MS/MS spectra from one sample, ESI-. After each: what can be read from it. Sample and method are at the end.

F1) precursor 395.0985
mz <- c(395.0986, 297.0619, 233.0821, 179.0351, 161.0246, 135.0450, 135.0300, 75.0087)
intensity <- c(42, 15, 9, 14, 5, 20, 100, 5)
ion <- c("precursor", "C13H13O8- loss of C5H6O2", "C13H13O4-", "C9H7O4-", "C9H5O3-", "C8H7O2-", "C4H7O5-", "C2H3O3-")
ID: C18H19O10-; most likely C18H20O10 as [M-H]-. No structure assigned. Likely class: Cinnamic acids and derivatives. CE 27.5.

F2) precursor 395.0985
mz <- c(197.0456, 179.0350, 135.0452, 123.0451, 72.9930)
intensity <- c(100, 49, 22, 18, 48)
ion <- c("C9H9O5-", "C9H7O4-", "C8H7O2-", "C7H7O2-", "C2HO3-")
ID: The ion is C18H19O10-. Likely class: Phenylpropanoic acids. CE 27.5.

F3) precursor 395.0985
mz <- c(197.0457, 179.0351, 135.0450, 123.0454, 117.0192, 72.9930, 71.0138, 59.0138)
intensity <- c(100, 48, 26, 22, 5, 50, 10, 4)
ion <- c("C9H9O5-", "C9H7O4-", "C8H7O2-", "C7H7O2-", "C4H5O4-", "C2HO3-", "C3H3O2-", "C2H3O2-")
ID: The ion is C18H19O10-. Likely class: Phenylpropanoic acids. CE 27.5.

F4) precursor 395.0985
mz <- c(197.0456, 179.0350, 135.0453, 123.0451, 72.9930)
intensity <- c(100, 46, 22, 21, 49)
ion <- c("C9H9O5-", "C9H7O4-", "C8H7O2-", "C7H7O2-", "C2HO3-")
ID: The ion is C18H19O10-. Likely class: Phenylpropanoic acids. CE 27.5.

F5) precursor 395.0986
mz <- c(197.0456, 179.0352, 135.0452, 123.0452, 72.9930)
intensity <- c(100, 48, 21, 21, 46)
ion <- c("C9H9O5-", "C9H7O4-", "C8H7O2-", "C7H7O2-", "C2HO3-")
ID: The ion is C18H19O10-. Likely class: Phenylpropanoic acids. CE 27.5.

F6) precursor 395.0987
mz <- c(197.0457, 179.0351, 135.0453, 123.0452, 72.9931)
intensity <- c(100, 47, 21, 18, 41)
ion <- c("C9H9O5-", "C9H7O4-", "C8H7O2-", "C7H7O2-", "C2HO3-")
ID: The ion is C18H19O10-. Likely class: Phenylpropanoic acids. CE 27.5.

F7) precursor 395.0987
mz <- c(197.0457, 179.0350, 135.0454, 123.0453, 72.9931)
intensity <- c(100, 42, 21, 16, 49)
ion <- c("C9H9O5-", "C9H7O4-", "C8H7O2-", "C7H7O2-", "C2HO3-")
ID: The ion is C18H19O10-. Likely class: Phenylpropanoic acids. CE 27.5.

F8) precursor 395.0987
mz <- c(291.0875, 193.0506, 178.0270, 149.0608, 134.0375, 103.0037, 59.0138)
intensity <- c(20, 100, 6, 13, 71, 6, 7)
ion <- c("C15H15O6-", "C10H9O4-", NA, "C9H9O2-", "C8H6O2-•", "C3H3O4-", "C2H3O2-")
ID: Best ion formula, uncertain: C18H19O10-. CE 27.5.
Candidates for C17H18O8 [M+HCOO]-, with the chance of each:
- 0.21 COc1cc(C=CC(=O)OC2CC(C(=O)O)=CC(O)C2O)ccc1O
- 0.79 something else

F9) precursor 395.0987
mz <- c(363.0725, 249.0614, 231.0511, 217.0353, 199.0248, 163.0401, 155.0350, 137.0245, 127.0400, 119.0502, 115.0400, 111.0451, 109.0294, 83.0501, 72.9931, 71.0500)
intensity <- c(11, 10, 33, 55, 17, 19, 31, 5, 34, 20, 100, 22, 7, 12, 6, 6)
ion <- c("C17H15O9- loss of CH4O", "C9H13O8-", "C9H11O7-", "C8H9O7-", "C8H7O6-", "C9H7O3-", "C7H7O4-", "C7H5O3-", "C6H7O3-", "C8H7O-", "C5H7O3-", "C6H7O2-", "C6H5O2-", "C5H7O-", "C2HO3-", "C4H7O-")
ID: C18H19O10-; most likely C18H20O10 as [M-H]-. No structure assigned. CE 27.5.

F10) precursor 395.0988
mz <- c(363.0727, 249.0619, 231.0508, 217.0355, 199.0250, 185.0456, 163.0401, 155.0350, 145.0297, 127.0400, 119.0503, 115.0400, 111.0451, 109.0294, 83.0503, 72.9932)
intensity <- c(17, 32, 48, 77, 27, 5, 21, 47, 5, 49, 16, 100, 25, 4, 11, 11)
ion <- c("C17H15O9- loss of CH4O", "C9H13O8-", "C9H11O7-", "C8H9O7-", "C8H7O6-", "C8H9O5-", "C9H7O3-", "C7H7O4-", "C9H5O2-", "C6H7O3-", "C8H7O-", "C5H7O3-", "C6H7O2-", "C6H5O2-", "C5H7O-", "C2HO3-")
ID: C18H19O10-; most likely C18H20O10 as [M-H]-. No structure assigned. CE 27.5.

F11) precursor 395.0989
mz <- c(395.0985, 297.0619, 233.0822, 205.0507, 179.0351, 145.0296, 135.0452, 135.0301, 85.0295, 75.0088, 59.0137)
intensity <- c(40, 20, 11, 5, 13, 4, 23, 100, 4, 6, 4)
ion <- c("precursor", "C13H13O8- loss of C5H6O2", "C13H13O4-", "C11H9O4-", "C9H7O4-", "C9H5O2-", "C8H7O2-", "C4H7O5-", "C4H5O2-", "C2H3O3-", "C2H3O2-")
ID: C18H19O10-; most likely C18H20O10 as [M-H]-. No structure assigned. Likely class: Cinnamic acids and derivatives. CE 27.5.

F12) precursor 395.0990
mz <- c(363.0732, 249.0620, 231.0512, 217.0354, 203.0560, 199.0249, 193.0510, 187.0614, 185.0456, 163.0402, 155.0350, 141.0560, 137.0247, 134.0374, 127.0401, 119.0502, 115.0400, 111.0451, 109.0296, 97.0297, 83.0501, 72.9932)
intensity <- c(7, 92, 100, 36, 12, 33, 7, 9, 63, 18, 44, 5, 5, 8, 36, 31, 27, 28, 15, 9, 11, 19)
ion <- c("C17H15O9- loss of CH4O", "C9H13O8-", "C9H11O7-", "C8H9O7-", "C8H11O6-", "C8H7O6-", "C10H9O4-", "C8H11O5-", "C8H9O5-", "C9H7O3-", "C7H7O4-", "C7H9O3-", "C7H5O3-", NA, "C6H7O3-", "C8H7O-", "C5H7O3-", "C6H7O2-", "C6H5O2-", "C5H5O2-", "C5H7O-", "C2HO3-")
ID: C18H19O10-; most likely C18H20O10 as [M-H]-. No structure assigned. Likely class: Carboxylic acids and derivatives. CE 27.5.

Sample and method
Study organism: Coptis chinensis
MS platform: Q Exactive
Data set: Reference metabolome of Coptis chinensis, several tissues, redundant spectra removed
